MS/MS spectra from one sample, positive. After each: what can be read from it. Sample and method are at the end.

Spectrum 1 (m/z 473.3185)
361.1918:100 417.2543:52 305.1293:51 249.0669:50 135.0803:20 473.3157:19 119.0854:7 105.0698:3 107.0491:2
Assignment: C29H46O3P+; most likely C29H45O3P as [M+H]+. No structure assigned. Class: Benzene and substituted derivatives. Elutes at 0.5 min.
Ranked candidates for C29H45O3P [M+H]+: CC(C)(C)c1ccc(OP(C)(=O)Oc2ccc(C(C)(C)C)cc2C(C)(C)C)c(C(C)(C)C)c1: 0.25 | bis(2,4-ditert-butylphenyl) methyl phosphite, COP(Oc1ccc(C(C)(C)C)cc1C(C)(C)C)Oc1ccc(C(C)(C)C)cc1C(C)(C)C: 0.14 | Cc1cc(C(C)(C)C)c(OP(O)Oc2ccc(C(C)(C)C)cc2C(C)(C)C)c(C(C)(C)C)c1: 0.11 | other: 0.50
Assigned peaks: 473.3157: C29H46O3P+ precursor | 417.2543: C25H38O3P+ (C4H8 lost) | 361.1918: C21H30O3P+ (C8H16 lost) | 305.1293: C17H22O3P+ (C12H24 lost) | 249.0669: C13H14O3P+ | 119.0854: C9H11+

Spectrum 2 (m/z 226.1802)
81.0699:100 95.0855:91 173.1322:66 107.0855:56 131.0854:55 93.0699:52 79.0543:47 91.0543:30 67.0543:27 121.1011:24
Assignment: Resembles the [M+H-H2O]+ spectrum of Brassylic acid (O=C(O)CCCCCCCCCCCC(=O)O, m/z 227.1642); the precursor differs by +HN -O. That gives C13H24NO2+. Probably O replaced by NH (such as acid to amide); the site is not known. Treat the relationship as a lead only. Elutes at 0.5 min.
Assigned peaks: 173.1322: C13H17+ (2 H2O + NH3 lost) | 131.0854: C10H11+ (C3H13NO2 lost) | 121.1011: C9H13+ (C4H11NO2 lost) | 107.0855: C8H11+ (C5H13NO2 lost) | 95.0855: C7H11+ (C6H13NO2 lost) | 93.0699: C7H9+ (C6H15NO2 lost) | 91.0543: C7H7+ (C6H17NO2 lost) | 81.0699: C6H9+ (C7H15NO2 lost) | 79.0543: C6H7+ (C7H17NO2 lost)

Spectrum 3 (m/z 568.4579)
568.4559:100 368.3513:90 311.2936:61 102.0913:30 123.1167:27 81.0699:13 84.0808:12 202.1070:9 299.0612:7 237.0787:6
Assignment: C33H62NO6+; most likely C33H61NO6 as [M+H]+. No structure assigned. Class: Fatty Acyls. Elutes at 0.5 min.
Ranked candidates for C33H61NO6 [M+H]+: CCCCCCCCCCCCCCCCCC(=O)OCCN1C(C)(C)CC(OC(=O)CCC(=O)O)CC1(C)C (in silico): 0.22 | other: 0.78
Assigned peaks: 568.4559: C33H62NO6+ precursor | 368.3513: C23H46NO2+ | 311.2936: C20H39O2+ | 202.1070: C9H16NO4+ | 123.1167: C9H15+ | 102.0913: C5H12NO+ | 84.0808: C5H10N+ | 81.0699: C6H9+

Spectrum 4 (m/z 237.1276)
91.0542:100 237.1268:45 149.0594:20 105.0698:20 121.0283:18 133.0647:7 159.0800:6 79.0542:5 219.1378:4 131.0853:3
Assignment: The ion is C17H17O+. Elutes at 0.6 min.
Assigned peaks: 237.1268: C17H17O+ precursor | 159.0800: C11H11O+ (C6H6 lost) | 133.0647: C9H9O+ (C8H8 lost) | 105.0698: C8H9+ (C9H8O lost) | 91.0542: C7H7+ (C10H10O lost) | 79.0542: C6H7+ (C11H10O lost)

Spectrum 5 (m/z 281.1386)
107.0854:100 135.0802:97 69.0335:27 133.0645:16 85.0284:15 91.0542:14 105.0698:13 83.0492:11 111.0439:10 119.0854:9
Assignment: The ion is C15H21O5+. Elutes at 0.6 min.
Assigned peaks: 135.0802: C9H11O+ (C6H10O4 lost) | 133.0645: C9H9O+ (C6H12O4 lost) | 119.0854: C9H11+ (C6H10O5 lost) | 111.0439: C6H7O2+ (C9H14O3 lost) | 107.0854: C8H11+ (C7H10O5 lost) | 105.0698: C8H9+ (C7H12O5 lost) | 91.0542: C7H7+ (C8H14O5 lost) | 85.0284: C4H5O2+ (C11H16O3 lost) | 83.0492: C5H7O+ (C10H14O4 lost) | 69.0335: C4H5O+

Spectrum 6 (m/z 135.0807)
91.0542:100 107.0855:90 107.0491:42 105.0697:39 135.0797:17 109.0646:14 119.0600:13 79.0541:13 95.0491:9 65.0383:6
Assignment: The ion is C9H11O+. Class: Benzene and substituted derivatives. Elutes at 0.6 min.
Assigned peaks: 135.0797: C9H11O+ precursor | 109.0646: C7H9O+ (C2H2 lost) | 107.0855: C8H11+ (CO lost) | 107.0491: C7H7O+ (C2H4 lost) | 105.0697: C8H9+ (CH2O lost) | 95.0491: C6H7O+ (C3H4 lost) | 91.0542: C7H7+ (C2H4O lost) | 79.0541: C6H7+ (C3H4O lost) | 65.0383: C5H5+ (C4H6O lost)

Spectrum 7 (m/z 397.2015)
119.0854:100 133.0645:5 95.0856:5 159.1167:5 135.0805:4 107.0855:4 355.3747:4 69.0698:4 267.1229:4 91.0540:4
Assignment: The ion is C24H29O5+. Elutes at 0.6 min.
Ranked candidates for C24H30O6 [M+H-H2O]+: Dimethyldibenzylidene sorbitol, Cc1ccc(C2OC3COC(c4ccc(C)c(C)c4)OC3C(C(O)CO)O2)cc1C: 0.21 | Cc1ccc(C)c(C2OC3COC(c4cc(C)ccc4C)OC3C(C(O)CO)O2)c1: 0.07 | other: 0.72
Assigned peaks: 159.1167: C12H15+ | 135.0805: C9H11O+ | 133.0645: C9H9O+ | 119.0854: C9H11+ | 107.0855: C8H11+ | 95.0856: C7H11+

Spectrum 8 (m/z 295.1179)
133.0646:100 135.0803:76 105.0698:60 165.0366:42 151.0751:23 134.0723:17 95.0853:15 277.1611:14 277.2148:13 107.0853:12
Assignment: The ion is C15H19O6+. Elutes at 0.6 min.
Assigned peaks: 151.0751: C9H11O2+ (C6H8O4 lost) | 135.0803: C9H11O+ (C6H8O5 lost) | 134.0723: C9H10O+• | 133.0646: C9H9O+ (C6H10O5 lost) | 107.0853: C8H11+ (C7H8O6 lost) | 105.0698: C8H9+ (C7H10O6 lost) | 95.0853: C7H11+

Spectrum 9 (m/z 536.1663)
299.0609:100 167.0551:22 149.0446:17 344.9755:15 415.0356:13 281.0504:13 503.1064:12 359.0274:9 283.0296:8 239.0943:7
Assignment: Unassigned. Elutes at 0.6 min.

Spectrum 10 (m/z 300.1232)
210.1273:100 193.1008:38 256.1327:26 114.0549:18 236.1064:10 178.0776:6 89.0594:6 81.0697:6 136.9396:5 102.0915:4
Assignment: C17H18NO4+; most likely C17H17NO4 as [M+H]+. No structure assigned. Class: Naphthalenes. Elutes at 0.6 min.
Assigned peaks: 256.1327: C16H18NO2+ (CO2 lost) | 236.1064: C16H14NO+ (CH2O2 + H2O lost) | 210.1273: C15H16N+ (C2H2O4 lost) | 193.1008: C15H13+ (C2H5NO4 lost) | 114.0549: C5H8NO2+ (C12H10O2 lost) | 102.0915: C5H12NO+ (C12H6O3 lost) | 81.0697: C6H9+

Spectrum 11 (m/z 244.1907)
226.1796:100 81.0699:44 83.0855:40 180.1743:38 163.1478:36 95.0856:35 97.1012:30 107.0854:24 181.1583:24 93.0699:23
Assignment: C13H26NO3+; most likely C13H25NO3 as [M+H]+. No structure assigned. Class: Fatty Acyls. Elutes at 0.6 min.
Ranked candidates for C13H25NO3 [M+H]+: 13-amino-13-oxotridecanoic acid, NC(=O)CCCCCCCCCCCC(=O)O (in silico): 0.21 | other: 0.79
Assigned peaks: 226.1796: C13H24NO2+ (H2O lost) | 181.1583: C12H21O+ (CH5NO2 lost) | 180.1743: C12H22N+ (CH2O2 + H2O lost) | 163.1478: C12H19+ (CH7NO3 lost) | 107.0854: C8H11+ (C5H15NO3 lost) | 97.1012: C7H13+ (C6H13NO3 lost) | 95.0856: C7H11+ (C6H15NO3 lost) | 93.0699: C7H9+ (C6H17NO3 lost) | 83.0855: C6H11+ (C7H15NO3 lost) | 81.0699: C6H9+ (C7H17NO3 lost)

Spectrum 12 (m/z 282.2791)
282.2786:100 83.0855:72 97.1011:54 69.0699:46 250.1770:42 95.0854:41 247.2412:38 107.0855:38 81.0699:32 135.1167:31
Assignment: [M+H]+ of C18H35NO. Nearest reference: FA 18:1 amide; the fit is partial. Elutes at 0.6 min.
Assigned peaks: 282.2786: C18H36NO+ precursor | 247.2412: C18H31+ (H2O + NH3 lost) | 135.1167: C10H15+ (C8H21NO lost) | 107.0855: C8H11+ (C10H25NO lost) | 97.1011: C7H13+ (C11H23NO lost) | 95.0854: C7H11+ (C11H25NO lost) | 83.0855: C6H11+ (C12H25NO lost) | 81.0699: C6H9+ | 69.0699: C5H9+

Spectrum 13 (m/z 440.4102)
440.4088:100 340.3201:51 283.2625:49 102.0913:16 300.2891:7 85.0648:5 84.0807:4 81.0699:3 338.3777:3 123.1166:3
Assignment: C27H54NO3+; most likely C27H53NO3 as [M+H]+. No structure assigned. Class: Fatty Acyls. Elutes at 0.7 min.
Ranked candidates for C27H53NO3 [M+H]+: CCCCCCCCCCCCCCCC(=O)OCCN1C(C)(C)CC(O)CC1(C)C (in silico): 0.20 | other: 0.80
Assigned peaks: 440.4088: C27H54NO3+ precursor | 340.3201: C21H42NO2+ (C6H12O lost) | 338.3777: C23H48N+ (C4H6O3 lost) | 300.2891: C18H38NO2+ (C9H16O lost) | 283.2625: C18H35O2+ (C9H19NO lost) | 123.1166: C9H15+ | 102.0913: C5H12NO+ | 85.0648: C5H9O+ | 84.0807: C5H10N+ | 81.0699: C6H9+

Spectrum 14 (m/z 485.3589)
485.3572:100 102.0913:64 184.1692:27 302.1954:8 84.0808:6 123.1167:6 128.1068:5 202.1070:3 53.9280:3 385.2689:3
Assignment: C26H49N2O6+; most likely C26H48N2O6 as [M+H]+. No structure assigned. Class: Piperidines. Elutes at 0.7 min.
Ranked candidates for C26H48N2O6 [M+H]+: CC1(C)CC(OC(=O)CCC(=O)OC2CC(C)(C)N(CCO)C(C)(C)C2)CC(C)(C)N1CCO: 0.49 | CCON1C(C)(C)CC(OC(=O)CCC(=O)OC2CC(C)(C)N(OCC)C(C)(C)C2)CC1(C)C: 0.05 | other: 0.46
Assigned peaks: 485.3572: C26H49N2O6+ precursor | 385.2689: C20H37N2O5+ (C6H12O lost) | 302.1954: C15H28NO5+ (C11H21NO lost) | 202.1070: C9H16NO4+ | 184.1692: C11H22NO+ | 128.1068: C7H14NO+ | 123.1167: C9H15+ | 102.0913: C5H12NO+ | 84.0808: C5H10N+

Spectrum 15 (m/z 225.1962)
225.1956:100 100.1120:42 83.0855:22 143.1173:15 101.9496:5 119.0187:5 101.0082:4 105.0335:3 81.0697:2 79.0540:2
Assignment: [M+H]+ of C13H24N2O: Dicyclohexylurea, O=C(NC1CCCCC1)NC1CCCCC1. Class: Organic carbonic acids and derivatives. Elutes at 0.7 min.
Ranked candidates for C13H24N2O [M+H]+: Dicyclohexylurea, O=C(NC1CCCCC1)NC1CCCCC1: 0.94 | other: 0.06
Assigned peaks: 225.1956: C13H25N2O+ precursor | 143.1173: C7H15N2O+ (C6H10 lost) | 105.0335: C7H5O+ (C6H20N2 lost) | 100.1120: C6H14N+ (C7H11NO lost) | 83.0855: C6H11+ (C7H14N2O lost) | 81.0697: C6H9+ (C7H16N2O lost) | 79.0540: C6H7+ (C7H18N2O lost)

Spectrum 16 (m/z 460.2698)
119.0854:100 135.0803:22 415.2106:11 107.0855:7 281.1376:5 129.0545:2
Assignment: Formula only (level 4): ion C26H38NO6+; adduct uncertain. Elutes at 0.8 min.
Assigned peaks: 415.2106: C24H31O6+ (C2H7N lost) | 281.1376: C15H21O5+ (C11H17NO lost) | 135.0803: C9H11O+ | 119.0854: C9H11+ | 107.0855: C8H11+

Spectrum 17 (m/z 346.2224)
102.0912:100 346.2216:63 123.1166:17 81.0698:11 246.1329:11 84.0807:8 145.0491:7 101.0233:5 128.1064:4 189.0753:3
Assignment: C17H32NO6+; most likely C17H31NO6 as [M+H]+. No structure assigned. Elutes at 0.8 min.
Ranked candidates for C17H31NO6 [M+H]+: CC1(C)CC(OC(=O)CCC(=O)OCCO)CC(C)(C)N1CCO (in silico): 0.16 | CC1(C)CC(OCCOC(=O)CCC(=O)O)CC(C)(C)N1CCO (in silico): 0.05 | other: 0.79
Assigned peaks: 346.2216: C17H32NO6+ precursor | 246.1329: C11H20NO5+ (C6H12O lost) | 145.0491: C6H9O4+ | 128.1064: C7H14NO+ | 123.1166: C9H15+ | 102.0912: C5H12NO+ | 101.0233: C4H5O3+ | 84.0807: C5H10N+ | 81.0698: C6H9+

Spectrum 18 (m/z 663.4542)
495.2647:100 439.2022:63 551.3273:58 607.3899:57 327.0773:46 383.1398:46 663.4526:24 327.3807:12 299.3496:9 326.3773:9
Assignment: C42H63O4P, [M+H]+: Tris(2,4-di-tert-butylphenyl)phosphate or an isomer (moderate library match). CC(C)(C)c1ccc(OP(=O)(Oc2ccc(C(C)(C)C)cc2C(C)(C)C)Oc2ccc(C(C)(C)C)cc2C(C)(C)C)c(C(C)(C)C)c1. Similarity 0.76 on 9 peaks. Elutes at 0.8 min.
Assigned peaks: 663.4526: C42H64O4P+ precursor | 607.3899: C38H56O4P+ (C4H8 lost) | 551.3273: C34H48O4P+ (C8H16 lost) | 495.2647: C30H40O4P+ (C12H24 lost) | 439.2022: C26H32O4P+ | 383.1398: C22H24O4P+ | 327.0773: C18H16O4P+

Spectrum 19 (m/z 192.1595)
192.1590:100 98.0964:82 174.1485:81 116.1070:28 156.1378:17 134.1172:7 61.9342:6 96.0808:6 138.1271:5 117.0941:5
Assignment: [M+H]+ of Triisopropanolamine (C9H21NO3); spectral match. CC(O)CN(CC(C)O)CC(C)O. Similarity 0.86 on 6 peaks. Elutes at 0.9 min.
Assigned peaks: 192.1590: C9H22NO3+ precursor | 174.1485: C9H20NO2+ (H2O lost) | 156.1378: C9H18NO+ (2 H2O lost) | 138.1271: C9H16N+ (3 H2O lost) | 116.1070: C6H14NO+ (C3H8O2 lost) | 98.0964: C6H12N+ (C3H10O3 lost) | 96.0808: C6H10N+ (C3H12O3 lost)

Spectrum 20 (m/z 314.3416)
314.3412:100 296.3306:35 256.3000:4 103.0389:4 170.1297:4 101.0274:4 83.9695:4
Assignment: The ion is C20H44NO+. Elutes at 0.9 min.
Ranked candidates for C20H43NO [M+H]+: Paecilaminol, CCC(C)CC(C)CCCCCCCCCCC(O)C(C)N: 0.14 | other: 0.86
Assigned peaks: 314.3412: C20H44NO+ precursor | 296.3306: C20H42N+ (H2O lost) | 256.3000: C17H38N+ (C3H6O lost)

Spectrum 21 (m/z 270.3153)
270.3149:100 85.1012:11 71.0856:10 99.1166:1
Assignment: The ion is C18H40N+. Class: Organonitrogen compounds. Elutes at 1.0 min.
Assigned peaks: 270.3149: C18H40N+ precursor | 99.1166: C7H15+ (C11H25N lost) | 85.1012: C6H13+ (C12H27N lost) | 71.0856: C5H11+ (C13H29N lost)

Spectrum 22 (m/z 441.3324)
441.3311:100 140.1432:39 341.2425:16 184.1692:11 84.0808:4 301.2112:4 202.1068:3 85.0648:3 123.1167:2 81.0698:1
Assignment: C24H45N2O5+; most likely C24H44N2O5 as [M+H]+. No structure assigned. Elutes at 1.1 min.
Assigned peaks: 441.3311: C24H45N2O5+ precursor | 341.2425: C18H33N2O4+ (C6H12O lost) | 202.1068: C9H16NO4+ | 184.1692: C11H22NO+ | 140.1432: C9H18N+ | 123.1167: C9H15+ | 85.0648: C5H9O+ | 84.0808: C5H10N+

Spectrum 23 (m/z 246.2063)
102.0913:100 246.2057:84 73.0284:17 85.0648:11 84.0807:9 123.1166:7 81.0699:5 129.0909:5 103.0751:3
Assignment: The ion is C13H28NO3+. Elutes at 1.2 min.
Assigned peaks: 246.2057: C13H28NO3+ precursor | 129.0909: C7H13O2+ (C6H15NO lost) | 123.1166: C9H15+ (C4H13NO3 lost) | 102.0913: C5H12NO+ (C8H16O2 lost) | 85.0648: C5H9O+ (C8H19NO2 lost) | 84.0807: C5H10N+ (C8H18O3 lost) | 81.0699: C6H9+ (C7H19NO3 lost) | 73.0284: C3H5O2+ (C10H23NO lost)

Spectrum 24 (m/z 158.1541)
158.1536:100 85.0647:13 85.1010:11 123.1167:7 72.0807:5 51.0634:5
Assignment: C9H20NO+; most likely C9H19NO as [M+H]+. No structure assigned. Elutes at 1.4 min.
Ranked candidates for C9H19NO [M+H]+: 5-(diethylamino)pentan-2-one, CCN(CC)CCCC(C)=O: 0.16 | other: 0.84
Assigned peaks: 158.1536: C9H20NO+ precursor | 123.1167: C9H15+ (H2O + NH3 lost) | 85.1010: C6H13+ (C3H7NO lost) | 85.0647: C5H9O+ (C4H11N lost) | 72.0807: C4H10N+ (C5H10O lost)

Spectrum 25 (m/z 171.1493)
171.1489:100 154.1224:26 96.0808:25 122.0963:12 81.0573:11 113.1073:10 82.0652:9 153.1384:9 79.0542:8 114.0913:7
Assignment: The ion is C9H19N2O+. May be an in-source fragment. Elutes at 1.5 min.
Assigned peaks: 171.1489: C9H19N2O+ precursor | 154.1224: C9H16NO+ (NH3 lost) | 153.1384: C9H17N2+ (H2O lost) | 122.0963: C8H12N+ (CH7NO lost) | 114.0913: C6H12NO+ (C3H7N lost) | 113.1073: C6H13N2+ (C3H6O lost) | 96.0808: C6H10N+ (C3H9NO lost) | 82.0652: C5H8N+ (C4H11NO lost) | 79.0542: C6H7+ (C3H12N2O lost)

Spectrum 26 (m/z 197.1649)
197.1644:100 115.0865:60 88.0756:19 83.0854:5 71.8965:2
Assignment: C11H21N2O+; most likely C11H20N2O as [M+H]+. No structure assigned. Elutes at 1.7 min.
Assigned peaks: 197.1644: C11H21N2O+ precursor | 115.0865: C5H11N2O+ (C6H10 lost) | 88.0756: C4H10NO+ (C7H11N lost) | 83.0854: C6H11+ (C5H10N2O lost)

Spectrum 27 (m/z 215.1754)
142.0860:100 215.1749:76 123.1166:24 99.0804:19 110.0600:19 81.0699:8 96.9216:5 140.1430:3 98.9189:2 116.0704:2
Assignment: The ion is C11H23N2O2+. Elutes at 1.8 min.
Assigned peaks: 215.1749: C11H23N2O2+ precursor | 142.0860: C7H12NO2+ (C4H11N lost) | 123.1166: C9H15+ (C2H8N2O2 lost) | 110.0600: C6H8NO+ (C5H15NO lost) | 99.0804: C6H11O+ (C5H12N2O lost) | 81.0699: C6H9+ (C5H14N2O2 lost)

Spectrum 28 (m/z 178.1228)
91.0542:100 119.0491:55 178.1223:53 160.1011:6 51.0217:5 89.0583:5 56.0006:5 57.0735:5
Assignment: The ion is C11H16NO+. Elutes at 1.9 min.
Assigned peaks: 178.1223: C11H16NO+ precursor | 119.0491: C8H7O+ (C3H9N lost) | 91.0542: C7H7+ (C4H9NO lost)

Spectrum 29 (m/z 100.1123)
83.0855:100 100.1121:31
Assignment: The ion is C6H14N+. Elutes at 2.0 min.
Assigned peaks: 100.1121: C6H14N+ precursor | 83.0855: C6H11+ (NH3 lost)

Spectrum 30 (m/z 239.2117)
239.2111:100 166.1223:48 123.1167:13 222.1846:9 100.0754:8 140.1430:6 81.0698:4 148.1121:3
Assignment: C14H27N2O+; most likely C14H26N2O as [M+H]+. No structure assigned. Elutes at 2.1 min.
Ranked candidates for C14H26N2O [M+H]+: 1-(2,2,6,6-tetramethylpiperidin-4-yl)piperidin-2-one, CC1(C)CC(N2CCCCC2=O)CC(C)(C)N1: 0.41 | 3-methyl-N-(2,2,6,6-tetramethylpiperidin-4-yl)but-2-enamide, CC(C)=CC(=O)NC1CC(C)(C)NC(C)(C)C1: 0.03 | other: 0.56
Assigned peaks: 239.2111: C14H27N2O+ precursor | 222.1846: C14H24NO+ (NH3 lost) | 166.1223: C10H16NO+ (C4H11N lost) | 140.1430: C9H18N+ (C5H9NO lost) | 123.1167: C9H15+ (C5H12N2O lost) | 100.0754: C5H10NO+ (C9H17N lost) | 81.0698: C6H9+ (C8H18N2O lost)

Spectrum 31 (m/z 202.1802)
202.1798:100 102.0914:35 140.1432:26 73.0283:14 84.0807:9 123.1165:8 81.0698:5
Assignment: C11H24NO2+; most likely C11H23NO2 as [M+H]+. No structure assigned. Elutes at 2.2 min.
Ranked candidates for C11H23NO2 [M+H]+: 4-Hydroxy-1-(2-hydroxyethyl)-2,2,6,6-tetramethylpiperidine, CC1(C)CC(O)CC(C)(C)N1CCO: 0.25 | 1-(1-hydroxyethyl)-2,2,6,6-tetramethylpiperidin-4-ol, CC(O)N1C(C)(C)CC(O)CC1(C)C: 0.13 | other: 0.62
Assigned peaks: 202.1798: C11H24NO2+ precursor | 140.1432: C9H18N+ (C2H6O2 lost) | 123.1165: C9H15+ (C2H9NO2 lost) | 102.0914: C5H12NO+ (C6H12O lost) | 84.0807: C5H10N+ (C6H14O2 lost) | 81.0698: C6H9+ (C5H15NO2 lost) | 73.0283: C3H5O2+ (C8H19N lost)

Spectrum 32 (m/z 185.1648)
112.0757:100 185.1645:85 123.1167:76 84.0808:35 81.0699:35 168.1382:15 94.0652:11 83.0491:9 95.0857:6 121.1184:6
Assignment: The ion is C10H21N2O+. Elutes at 2.6 min.
Assigned peaks: 185.1645: C10H21N2O+ precursor | 168.1382: C10H18NO+ (NH3 lost) | 123.1167: C9H15+ (CH6N2O lost) | 112.0757: C6H10NO+ (C4H11N lost) | 95.0857: C7H11+ (C3H10N2O lost) | 94.0652: C6H8N+ (C4H13NO lost) | 84.0808: C5H10N+ (C5H11NO lost) | 83.0491: C5H7O+ (C5H14N2 lost) | 81.0699: C6H9+ (C4H12N2O lost)

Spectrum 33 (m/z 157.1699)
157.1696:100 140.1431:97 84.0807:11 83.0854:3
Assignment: C9H21N2+; most likely C9H20N2 as [M+H]+. No structure assigned. Elutes at 7.1 min.
Ranked candidates for C9H20N2 [M+H]+: 4-Amino-2,2,6,6-tetramethylpyridine, CC1(C)CC(N)CC(C)(C)N1: 0.16 | other: 0.84
Assigned peaks: 157.1696: C9H21N2+ precursor | 140.1431: C9H18N+ (NH3 lost) | 84.0807: C5H10N+ (C4H11N lost)

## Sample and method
MS platform: Thermo Fusion
Sample: material: metabolite standards; method: positive ion mode; run type: standard
Title: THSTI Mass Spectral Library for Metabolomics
Tags: metabolomics, standards
